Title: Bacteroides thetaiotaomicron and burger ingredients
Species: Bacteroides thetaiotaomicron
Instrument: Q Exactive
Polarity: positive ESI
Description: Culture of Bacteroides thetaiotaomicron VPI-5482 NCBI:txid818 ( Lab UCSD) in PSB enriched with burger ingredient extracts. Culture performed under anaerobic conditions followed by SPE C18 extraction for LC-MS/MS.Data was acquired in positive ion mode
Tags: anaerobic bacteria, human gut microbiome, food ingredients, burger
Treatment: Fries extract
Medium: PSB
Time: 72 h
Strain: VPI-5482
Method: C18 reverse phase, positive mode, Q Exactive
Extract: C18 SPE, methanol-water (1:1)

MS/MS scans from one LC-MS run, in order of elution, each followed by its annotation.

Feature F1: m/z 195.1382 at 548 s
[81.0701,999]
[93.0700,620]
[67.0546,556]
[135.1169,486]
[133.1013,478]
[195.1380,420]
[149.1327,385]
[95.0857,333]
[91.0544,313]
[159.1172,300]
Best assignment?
The ion is C12H19O2+. Confidence 1.00.
Peak assignments: 195.1380 C12H19O2+ (precursor) | 159.1172 C12H15+ (loss of 2 H2O) | 149.1327 C11H17+ (loss of CH2O2) | 135.1169 C10H15+ (loss of C2H4O2) | 133.1013 C10H13+ (loss of C2H6O2) | 95.0857 C7H11+ | 93.0700 C7H9+ | 91.0544 C7H7+ | 81.0701 C6H9+ | 67.0546 C5H7+

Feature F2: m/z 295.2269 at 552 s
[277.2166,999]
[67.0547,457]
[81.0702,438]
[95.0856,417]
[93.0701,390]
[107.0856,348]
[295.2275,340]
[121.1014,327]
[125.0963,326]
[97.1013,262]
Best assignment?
The ion is C18H31O3+. Confidence 1.00.
Peak assignments: 295.2275 C18H31O3+ (precursor) | 277.2166 C18H29O2+ (loss of H2O) | 125.0963 C8H13O+ | 121.1014 C9H13+ | 107.0856 C8H11+ | 97.1013 C7H13+ | 95.0856 C7H11+ | 93.0701 C7H9+ | 81.0702 C6H9+ | 67.0547 C5H7+

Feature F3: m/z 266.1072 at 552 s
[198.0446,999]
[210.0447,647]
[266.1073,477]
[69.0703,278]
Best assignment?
Ion C11H16N5OS+, likely [M+H]+ of C11H15N5OS; structure open. Likely class: Imidazopyrimidines. Confidence 0.97.
Peak assignments: 266.1073 C11H16N5OS+ (precursor) | 210.0447 C7H8N5OS+ (loss of C4H8) | 198.0446 C6H8N5OS+ (loss of C5H8) | 69.0703 C5H9+
Possible structures for C11H15N5OS [M+H]+ (probability): CSc1nc(NCC=C(C)C)c2[nH]c(=O)[nH]c2n1 (in silico): 0.14 | something else: 0.86

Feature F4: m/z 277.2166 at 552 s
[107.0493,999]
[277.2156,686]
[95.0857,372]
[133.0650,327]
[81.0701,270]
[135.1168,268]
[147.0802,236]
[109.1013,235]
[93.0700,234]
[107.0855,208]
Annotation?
The ion is C18H29O2+. Confidence 1.00.
Peak assignments: 277.2156 C18H29O2+ (precursor) | 147.0802 C10H11O+ | 135.1168 C10H15+ | 133.0650 C9H9O+ | 109.1013 C8H13+ | 107.0855 C8H11+ | 107.0493 C7H7O+ | 95.0857 C7H11+ | 93.0700 C7H9+ | 81.0701 C6H9+

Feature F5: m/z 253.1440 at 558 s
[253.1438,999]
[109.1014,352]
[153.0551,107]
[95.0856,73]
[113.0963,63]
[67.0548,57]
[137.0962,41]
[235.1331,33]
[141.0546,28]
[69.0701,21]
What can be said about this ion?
Ion C14H21O4+, likely [M+H]+ of C14H20O4; structure open. Confidence 0.83.
Peak assignments: 253.1438 C14H21O4+ (precursor) | 235.1331 C14H19O3+ (loss of H2O) | 153.0551 C8H9O3+ | 141.0546 C7H9O3+ | 137.0962 C9H13O+ | 113.0963 C7H13O+ | 109.1014 C8H13+ | 95.0856 C7H11+ | 69.0701 C5H9+ | 67.0548 C5H7+
Possible structures for C14H20O4 [M+H]+ (probability): 4-hydroxy-3-methyl-6-[(5R)-5-methyl-6-oxoheptyl]pyran-2-one, CC(=O)C(C)CCCCc1cc(O)c(C)c(=O)o1: 0.44 | something else: 0.56

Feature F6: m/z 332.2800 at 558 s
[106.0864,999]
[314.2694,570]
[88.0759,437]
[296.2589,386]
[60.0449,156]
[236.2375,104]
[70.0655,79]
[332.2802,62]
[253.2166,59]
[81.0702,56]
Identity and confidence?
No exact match. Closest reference: 3-hydroxytetradecanoyl homoserine, CCCCCCCCCCCC(O)CC(=O)NC(CCO)C(=O)O ([M+H]+ 346.2588), shifted by -13.9793 (+H2 -O). That gives C18H37NO4 ([M+H]+). Treat the relationship as a lead only.
Peak assignments: 332.2802 C18H38NO4+ (precursor) | 314.2694 C18H36NO3+ (loss of H2O) | 296.2589 C18H34NO2+ (loss of 2 H2O) | 106.0864 C4H12NO2+ | 88.0759 C4H10NO+ | 81.0702 C6H9+ | 70.0655 C4H8N+ | 60.0449 C2H6NO+

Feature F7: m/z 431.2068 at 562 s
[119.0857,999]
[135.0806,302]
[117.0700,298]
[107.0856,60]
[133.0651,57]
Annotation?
Tentative composition C24H31O7+. Confidence 0.63.
Peak assignments: 135.0806 C9H11O+ | 133.0651 C9H9O+ | 119.0857 C9H11+ | 117.0700 C9H9+ | 107.0856 C8H11+

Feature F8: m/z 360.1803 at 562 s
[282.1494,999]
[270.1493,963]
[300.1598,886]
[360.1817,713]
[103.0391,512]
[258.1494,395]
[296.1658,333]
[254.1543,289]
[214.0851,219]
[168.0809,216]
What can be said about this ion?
Ion C20H26NO5+, likely [M+H]+ of C20H25NO5; structure open. Confidence 0.99.
Peak assignments: 360.1817 C20H26NO5+ (precursor) | 300.1598 C18H22NO3+ (loss of C2H4O2) | 296.1658 C19H22NO2+ (loss of CH2O2 + H2O) | 282.1494 C18H20NO2+ (loss of C2H6O3) | 270.1493 C17H20NO2+ (loss of C3H6O3) | 258.1494 C16H20NO2+ | 254.1543 C17H20NO+ | 168.0809 C12H10N+ | 103.0391 C4H7O3+

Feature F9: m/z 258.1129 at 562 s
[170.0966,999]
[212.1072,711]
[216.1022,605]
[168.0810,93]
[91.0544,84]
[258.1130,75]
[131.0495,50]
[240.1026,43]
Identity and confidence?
Ion C15H16NO3+, likely [M+H]+ of C15H15NO3; structure open. Likely class: Carboxylic acids and derivatives. Confidence 1.00.
Peak assignments: 258.1130 C15H16NO3+ (precursor) | 240.1026 C15H14NO2+ (loss of H2O) | 216.1022 C13H14NO2+ (loss of C2H2O) | 212.1072 C14H14NO+ (loss of CH2O2) | 170.0966 C12H12N+ (loss of C3H4O3) | 168.0810 C12H10N+ (loss of C3H6O3) | 131.0495 C9H7O+ | 91.0544 C7H7+
Possible structures for C15H15NO3 [M+H]+ (probability): CC(=O)c1cccn1C(Cc1ccccc1)C(=O)O (in silico): 0.21 | 2-(1-benzylpyrrol-3-yl)-3-oxobutanoic acid, CC(=O)C(C(=O)O)c1ccn(Cc2ccccc2)c1: 0.03 | something else: 0.76

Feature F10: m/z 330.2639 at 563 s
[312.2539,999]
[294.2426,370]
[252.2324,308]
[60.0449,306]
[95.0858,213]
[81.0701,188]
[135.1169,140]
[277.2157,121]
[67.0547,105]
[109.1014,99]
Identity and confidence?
Ion C18H36NO4+, likely [M+H]+ of C18H35NO4; structure open. Confidence 0.84.
Peak assignments: 312.2539 C18H34NO3+ (loss of H2O) | 294.2426 C18H32NO2+ (loss of 2 H2O) | 277.2157 C18H29O2+ (loss of 2 H2O + NH3) | 252.2324 C16H30NO+ (loss of C2H6O3) | 135.1169 C10H15+ | 109.1014 C8H13+ | 95.0858 C7H11+ | 81.0701 C6H9+ | 67.0547 C5H7+ | 60.0449 C2H6NO+

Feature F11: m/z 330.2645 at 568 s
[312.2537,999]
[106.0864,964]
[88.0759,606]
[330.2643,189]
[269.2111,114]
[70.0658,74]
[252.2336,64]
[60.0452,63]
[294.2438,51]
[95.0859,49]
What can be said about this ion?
Level 3: related to the [M+H]+ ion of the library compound, O=C(CCCCCCCCCO)N(CCO)CCO, with +C4H6 (+54.0470 Da). Ion C18H36NO4+, neutral C18H35NO4. The link is tentative.
Peak assignments: 330.2643 C18H36NO4+ (precursor) | 312.2537 C18H34NO3+ (loss of H2O) | 294.2438 C18H32NO2+ (loss of 2 H2O) | 269.2111 C16H29O3+ (loss of C2H7NO) | 106.0864 C4H12NO2+ | 95.0859 C7H11+ | 88.0759 C4H10NO+ | 70.0658 C4H8N+

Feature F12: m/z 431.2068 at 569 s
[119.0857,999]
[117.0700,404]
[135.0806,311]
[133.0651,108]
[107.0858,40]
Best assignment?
Tentative composition C24H31O7+. Confidence 0.63.
Peak assignments: 135.0806 C9H11O+ | 133.0651 C9H9O+ | 119.0857 C9H11+ | 117.0700 C9H9+ | 107.0858 C8H11+

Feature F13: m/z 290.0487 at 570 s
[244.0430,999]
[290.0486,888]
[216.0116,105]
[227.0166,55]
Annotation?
Ion C14H12NO4S+, likely [M+H]+ of C14H11NO4S; structure open. Confidence 0.87.
Peak assignments: 290.0486 C14H12NO4S+ (precursor) | 244.0430 C13H10NO2S+ (loss of CH2O2) | 227.0166 C13H7O2S+ (loss of CH5NO2) | 216.0116 C11H6NO2S+ (loss of C3H6O2)

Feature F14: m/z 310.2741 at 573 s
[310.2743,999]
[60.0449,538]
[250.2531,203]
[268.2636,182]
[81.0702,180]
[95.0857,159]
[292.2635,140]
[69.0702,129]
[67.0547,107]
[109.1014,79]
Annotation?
The ion is C19H36NO2+. Confidence 1.00.
Peak assignments: 310.2743 C19H36NO2+ (precursor) | 292.2635 C19H34NO+ (loss of H2O) | 268.2636 C17H34NO+ (loss of C2H2O) | 250.2531 C17H32N+ (loss of C2H4O2) | 109.1014 C8H13+ | 95.0857 C7H11+ | 81.0702 C6H9+ | 69.0702 C5H9+ | 67.0547 C5H7+ | 60.0449 C2H6NO+

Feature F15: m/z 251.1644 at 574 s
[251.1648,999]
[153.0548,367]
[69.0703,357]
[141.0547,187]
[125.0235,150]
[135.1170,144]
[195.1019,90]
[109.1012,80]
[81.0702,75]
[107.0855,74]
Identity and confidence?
The ion is C15H23O3+. Confidence 1.00.
Peak assignments: 251.1648 C15H23O3+ (precursor) | 195.1019 C11H15O3+ (loss of C4H8) | 153.0548 C8H9O3+ (loss of C7H14) | 141.0547 C7H9O3+ | 135.1170 C10H15+ | 125.0235 C6H5O3+ | 109.1012 C8H13+ | 107.0855 C8H11+ | 81.0702 C6H9+ | 69.0703 C5H9+

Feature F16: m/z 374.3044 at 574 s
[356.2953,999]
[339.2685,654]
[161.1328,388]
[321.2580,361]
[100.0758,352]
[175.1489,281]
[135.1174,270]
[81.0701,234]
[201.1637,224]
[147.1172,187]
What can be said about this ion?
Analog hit: ChenoDeoxyCholic acid | CC(CCC(=O)O)C1CCC2C3C(O)CC4CC(O)CCC4(C)C3CCC12C | [M+H-H2O]+ | delta -0.9840 | +HN -O. That gives C24H40NO2+. The formula is firmer than the structure.
Peak assignments: 356.2953 C24H38NO+ (loss of H2O) | 339.2685 C24H35O+ (loss of H2O + NH3) | 321.2580 C24H33+ (loss of 2 H2O + NH3) | 201.1637 C15H21+ | 175.1489 C13H19+ | 161.1328 C12H17+ | 147.1172 C11H15+ | 135.1174 C10H15+ | 100.0758 C5H10NO+ | 81.0701 C6H9+

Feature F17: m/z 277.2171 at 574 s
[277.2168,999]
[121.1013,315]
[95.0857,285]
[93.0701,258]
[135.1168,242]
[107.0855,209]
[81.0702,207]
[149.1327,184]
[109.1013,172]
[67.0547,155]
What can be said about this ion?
The ion is C18H29O2+. Likely class: Fatty Acyls. Confidence 1.00.
Peak assignments: 277.2168 C18H29O2+ (precursor) | 149.1327 C11H17+ | 135.1168 C10H15+ | 121.1013 C9H13+ | 109.1013 C8H13+ | 107.0855 C8H11+ | 95.0857 C7H11+ | 93.0701 C7H9+ | 81.0702 C6H9+ | 67.0547 C5H7+

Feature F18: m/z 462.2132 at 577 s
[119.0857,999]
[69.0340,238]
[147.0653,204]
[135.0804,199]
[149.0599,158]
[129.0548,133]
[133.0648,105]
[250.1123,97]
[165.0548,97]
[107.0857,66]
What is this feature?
Ion C24H32NO8+, likely [M+NH4]+ of C24H28O8; structure open. Confidence 0.99.
Peak assignments: 165.0548 C9H9O3+ | 149.0599 C9H9O2+ | 147.0653 C6H11O4+ | 135.0804 C9H11O+ | 133.0648 C9H9O+ | 129.0548 C6H9O3+ | 119.0857 C9H11+ | 107.0857 C8H11+ | 69.0340 C4H5O+

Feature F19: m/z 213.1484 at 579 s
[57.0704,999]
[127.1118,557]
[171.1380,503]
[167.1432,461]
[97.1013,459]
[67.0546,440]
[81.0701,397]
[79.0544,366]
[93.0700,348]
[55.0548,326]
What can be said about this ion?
The ion is C12H21O3+. Confidence 1.00.
Peak assignments: 171.1380 C10H19O2+ (loss of C2H2O) | 167.1432 C11H19O+ (loss of CH2O2) | 127.1118 C8H15O+ (loss of C4H6O2) | 97.1013 C7H13+ | 93.0700 C7H9+ | 81.0701 C6H9+ | 79.0544 C6H7+ | 67.0546 C5H7+ | 57.0704 C4H9+ | 55.0548 C4H7+

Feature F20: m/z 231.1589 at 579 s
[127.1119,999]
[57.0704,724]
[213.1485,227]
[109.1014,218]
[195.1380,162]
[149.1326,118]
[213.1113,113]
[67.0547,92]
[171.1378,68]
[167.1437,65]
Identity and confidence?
Level 3: related to MG 8:0, with +C (+12.0000 Da). Formula C12H22O4, [M+H]+. The scaffold is a hypothesis.
Peak assignments: 213.1485 C12H21O3+ (loss of H2O) | 127.1119 C8H15O+ | 109.1014 C8H13+ | 67.0547 C5H7+ | 57.0704 C4H9+

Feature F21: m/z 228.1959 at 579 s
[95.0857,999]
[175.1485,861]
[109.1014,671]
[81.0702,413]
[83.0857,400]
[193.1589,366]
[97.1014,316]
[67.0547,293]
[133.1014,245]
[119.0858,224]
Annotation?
The ion is C13H26NO2+. Likely class: Fatty Acyls. Confidence 1.00.
Peak assignments: 193.1589 C13H21O+ (loss of H2O + NH3) | 175.1485 C13H19+ (loss of 2 H2O + NH3) | 133.1014 C10H13+ (loss of C3H13NO2) | 119.0858 C9H11+ | 109.1014 C8H13+ | 97.1014 C7H13+ | 95.0857 C7H11+ | 83.0857 C6H11+ | 81.0702 C6H9+ | 67.0547 C5H7+

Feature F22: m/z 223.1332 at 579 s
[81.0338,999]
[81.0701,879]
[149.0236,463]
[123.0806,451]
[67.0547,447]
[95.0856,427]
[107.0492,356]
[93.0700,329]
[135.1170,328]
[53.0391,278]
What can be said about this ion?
The ion is C13H19O3+. Confidence 1.00.
Peak assignments: 135.1170 C10H15+ (loss of C3H4O3) | 123.0806 C8H11O+ | 107.0492 C7H7O+ | 95.0856 C7H11+ | 93.0700 C7H9+ | 81.0701 C6H9+ | 81.0338 C5H5O+ | 67.0547 C5H7+ | 53.0391 C4H5+

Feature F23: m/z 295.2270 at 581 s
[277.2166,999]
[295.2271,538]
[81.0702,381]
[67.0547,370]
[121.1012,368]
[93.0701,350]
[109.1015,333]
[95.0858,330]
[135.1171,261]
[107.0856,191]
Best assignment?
The ion is C18H31O3+. Confidence 1.00.
Peak assignments: 295.2271 C18H31O3+ (precursor) | 277.2166 C18H29O2+ (loss of H2O) | 135.1171 C10H15+ | 121.1012 C9H13+ | 109.1015 C8H13+ | 107.0856 C8H11+ | 95.0858 C7H11+ | 93.0701 C7H9+ | 81.0702 C6H9+ | 67.0547 C5H7+

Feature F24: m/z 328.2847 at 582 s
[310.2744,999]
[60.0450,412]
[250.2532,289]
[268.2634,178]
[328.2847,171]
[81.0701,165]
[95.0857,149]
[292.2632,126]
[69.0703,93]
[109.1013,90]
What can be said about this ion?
The ion is C19H38NO3+. Confidence 1.00.
Peak assignments: 328.2847 C19H38NO3+ (precursor) | 310.2744 C19H36NO2+ (loss of H2O) | 292.2632 C19H34NO+ (loss of 2 H2O) | 268.2634 C17H34NO+ (loss of C2H4O2) | 250.2532 C17H32N+ (loss of C2H6O3) | 109.1013 C8H13+ | 95.0857 C7H11+ | 81.0701 C6H9+ | 69.0703 C5H9+ | 60.0450 C2H6NO+

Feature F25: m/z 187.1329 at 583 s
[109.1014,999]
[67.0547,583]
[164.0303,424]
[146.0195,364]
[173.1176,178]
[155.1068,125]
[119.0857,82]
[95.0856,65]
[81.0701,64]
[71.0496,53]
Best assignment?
Ion C10H19O3+, likely [M+H]+ of C10H18O3; structure open. Confidence 0.96.
Peak assignments: 173.1176 C9H17O3+ (loss of CH2) | 155.1068 C9H15O2+ (loss of CH4O) | 119.0857 C9H11+ (loss of CH8O3) | 109.1014 C8H13+ (loss of C2H6O3) | 95.0856 C7H11+ (loss of C3H8O3) | 81.0701 C6H9+ | 71.0496 C4H7O+ | 67.0547 C5H7+
Possible structures for C10H18O3 [M+H]+ (probability): Methyl 9-oxononanoate, COC(=O)CCCCCCCC=O: 0.33 | something else: 0.67

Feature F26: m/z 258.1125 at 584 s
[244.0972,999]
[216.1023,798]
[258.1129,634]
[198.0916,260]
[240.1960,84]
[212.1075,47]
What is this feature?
Ion C15H16NO3+, likely [M+H]+ of C15H15NO3; structure open. Confidence 0.98.
Peak assignments: 258.1129 C15H16NO3+ (precursor) | 244.0972 C14H14NO3+ (loss of CH2) | 216.1023 C13H14NO2+ (loss of C2H2O) | 212.1075 C14H14NO+ (loss of CH2O2) | 198.0916 C13H12NO+ (loss of C2H4O2)

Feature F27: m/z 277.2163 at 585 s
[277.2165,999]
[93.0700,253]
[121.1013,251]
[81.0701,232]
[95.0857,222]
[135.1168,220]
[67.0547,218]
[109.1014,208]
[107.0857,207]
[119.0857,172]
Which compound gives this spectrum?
The ion is C18H29O2+. Confidence 1.00.
Peak assignments: 277.2165 C18H29O2+ (precursor) | 135.1168 C10H15+ | 121.1013 C9H13+ | 119.0857 C9H11+ | 109.1014 C8H13+ | 107.0857 C8H11+ | 95.0857 C7H11+ | 93.0700 C7H9+ | 81.0701 C6H9+ | 67.0547 C5H7+

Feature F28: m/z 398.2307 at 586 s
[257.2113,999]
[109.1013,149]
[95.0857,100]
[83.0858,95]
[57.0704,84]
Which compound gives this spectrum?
lysophosphatidylethanolamine; LPE 12:0; C17H36NO7P; [M+H]+.
Peak assignments: 257.2113 C15H29O3+ | 109.1013 C8H13+ | 95.0857 C7H11+ | 83.0858 C6H11+ | 57.0704 C4H9+

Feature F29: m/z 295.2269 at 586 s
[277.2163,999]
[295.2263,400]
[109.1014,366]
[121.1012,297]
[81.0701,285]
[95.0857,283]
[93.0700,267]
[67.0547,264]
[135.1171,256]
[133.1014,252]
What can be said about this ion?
The ion is C18H31O3+. Confidence 1.00.
Peak assignments: 295.2263 C18H31O3+ (precursor) | 277.2163 C18H29O2+ (loss of H2O) | 135.1171 C10H15+ | 133.1014 C10H13+ | 121.1012 C9H13+ | 109.1014 C8H13+ | 95.0857 C7H11+ | 93.0700 C7H9+ | 81.0701 C6H9+ | 67.0547 C5H7+

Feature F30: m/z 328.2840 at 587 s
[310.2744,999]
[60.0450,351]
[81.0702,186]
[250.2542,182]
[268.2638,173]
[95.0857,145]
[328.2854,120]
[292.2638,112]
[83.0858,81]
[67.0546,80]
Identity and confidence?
The ion is C19H38NO3+. Confidence 1.00.
Peak assignments: 328.2854 C19H38NO3+ (precursor) | 310.2744 C19H36NO2+ (loss of H2O) | 292.2638 C19H34NO+ (loss of 2 H2O) | 268.2638 C17H34NO+ (loss of C2H4O2) | 250.2542 C17H32N+ (loss of C2H6O3) | 95.0857 C7H11+ | 83.0858 C6H11+ | 81.0702 C6H9+ | 67.0546 C5H7+ | 60.0450 C2H6NO+

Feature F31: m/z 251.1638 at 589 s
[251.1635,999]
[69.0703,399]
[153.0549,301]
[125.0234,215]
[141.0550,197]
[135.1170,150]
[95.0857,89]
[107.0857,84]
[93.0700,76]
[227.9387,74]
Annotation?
The ion is C15H23O3+. Confidence 1.00.
Peak assignments: 251.1635 C15H23O3+ (precursor) | 153.0549 C8H9O3+ (loss of C7H14) | 141.0550 C7H9O3+ | 135.1170 C10H15+ | 125.0234 C6H5O3+ | 107.0857 C8H11+ | 95.0857 C7H11+ | 93.0700 C7H9+ | 69.0703 C5H9+

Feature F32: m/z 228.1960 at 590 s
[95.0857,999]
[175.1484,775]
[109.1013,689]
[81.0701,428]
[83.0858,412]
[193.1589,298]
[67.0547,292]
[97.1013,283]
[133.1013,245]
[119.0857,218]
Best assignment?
The ion is C13H26NO2+. Likely class: Fatty Acyls. Confidence 1.00.
Peak assignments: 193.1589 C13H21O+ (loss of H2O + NH3) | 175.1484 C13H19+ (loss of 2 H2O + NH3) | 133.1013 C10H13+ (loss of C3H13NO2) | 119.0857 C9H11+ | 109.1013 C8H13+ | 97.1013 C7H13+ | 95.0857 C7H11+ | 83.0858 C6H11+ | 81.0701 C6H9+ | 67.0547 C5H7+

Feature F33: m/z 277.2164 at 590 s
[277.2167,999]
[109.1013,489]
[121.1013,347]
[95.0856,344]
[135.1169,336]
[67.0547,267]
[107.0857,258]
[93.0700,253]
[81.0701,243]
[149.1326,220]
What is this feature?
The ion is C18H29O2+. Likely class: Fatty Acyls. Confidence 1.00.
Peak assignments: 277.2167 C18H29O2+ (precursor) | 149.1326 C11H17+ | 135.1169 C10H15+ | 121.1013 C9H13+ | 109.1013 C8H13+ | 107.0857 C8H11+ | 95.0856 C7H11+ | 93.0700 C7H9+ | 81.0701 C6H9+ | 67.0547 C5H7+

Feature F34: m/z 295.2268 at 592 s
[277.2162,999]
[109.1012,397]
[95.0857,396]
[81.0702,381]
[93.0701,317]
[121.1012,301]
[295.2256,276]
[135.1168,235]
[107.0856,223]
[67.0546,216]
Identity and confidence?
The ion is C18H31O3+. Confidence 1.00.
Peak assignments: 295.2256 C18H31O3+ (precursor) | 277.2162 C18H29O2+ (loss of H2O) | 135.1168 C10H15+ | 121.1012 C9H13+ | 109.1012 C8H13+ | 107.0856 C8H11+ | 95.0857 C7H11+ | 93.0701 C7H9+ | 81.0702 C6H9+ | 67.0546 C5H7+

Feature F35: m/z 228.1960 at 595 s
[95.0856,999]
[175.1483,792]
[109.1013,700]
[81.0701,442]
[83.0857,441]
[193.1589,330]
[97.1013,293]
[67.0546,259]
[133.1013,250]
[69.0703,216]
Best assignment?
The ion is C13H26NO2+. Likely class: Fatty Acyls. Confidence 1.00.
Peak assignments: 193.1589 C13H21O+ (loss of H2O + NH3) | 175.1483 C13H19+ (loss of 2 H2O + NH3) | 133.1013 C10H13+ (loss of C3H13NO2) | 109.1013 C8H13+ | 97.1013 C7H13+ | 95.0856 C7H11+ | 83.0857 C6H11+ | 81.0701 C6H9+ | 69.0703 C5H9+ | 67.0546 C5H7+

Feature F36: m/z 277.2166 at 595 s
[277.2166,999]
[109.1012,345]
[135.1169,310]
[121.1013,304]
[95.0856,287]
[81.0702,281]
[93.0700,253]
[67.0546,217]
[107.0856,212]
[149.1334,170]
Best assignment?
The ion is C18H29O2+. Likely class: Fatty Acyls. Confidence 1.00.
Peak assignments: 277.2166 C18H29O2+ (precursor) | 149.1334 C11H17+ | 135.1169 C10H15+ | 121.1013 C9H13+ | 109.1012 C8H13+ | 107.0856 C8H11+ | 95.0856 C7H11+ | 93.0700 C7H9+ | 81.0702 C6H9+ | 67.0546 C5H7+

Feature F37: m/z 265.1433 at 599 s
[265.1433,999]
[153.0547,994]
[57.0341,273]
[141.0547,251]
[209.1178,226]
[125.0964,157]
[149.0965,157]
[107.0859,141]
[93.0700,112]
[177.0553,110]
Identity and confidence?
The ion is C15H21O4+. Confidence 0.99.
Peak assignments: 265.1433 C15H21O4+ (precursor) | 209.1178 C12H17O3+ (loss of C3H4O) | 177.0553 C10H9O3+ (loss of C5H12O) | 153.0547 C8H9O3+ | 149.0965 C10H13O+ | 141.0547 C7H9O3+ | 125.0964 C8H13O+ | 107.0859 C8H11+ | 93.0700 C7H9+ | 57.0341 C3H5O+
Possible structures for C15H20O4 [M+H]+ (probability): 6-[(E)-hept-5-en-2-yl]-4-hydroxy-3-propanoylpyran-2-one, CC=CCCC(C)c1cc(O)c(C(=O)CC)c(=O)o1: 0.16 | CCC(=O)CCCCC=Cc1cc(OC)cc(=O)o1 (in silico): 0.07 | something else: 0.77

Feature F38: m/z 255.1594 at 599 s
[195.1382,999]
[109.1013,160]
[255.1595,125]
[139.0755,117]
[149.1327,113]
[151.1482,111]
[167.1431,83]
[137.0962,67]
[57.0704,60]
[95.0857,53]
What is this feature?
The ion is C14H23O4+. Confidence 0.99.
Peak assignments: 255.1595 C14H23O4+ (precursor) | 195.1382 C12H19O2+ (loss of C2H4O2) | 167.1431 C11H19O+ (loss of C3H4O3) | 151.1482 C11H19+ | 149.1327 C11H17+ | 139.0755 C8H11O2+ | 137.0962 C9H13O+ | 109.1013 C8H13+ | 95.0857 C7H11+ | 57.0704 C4H9+
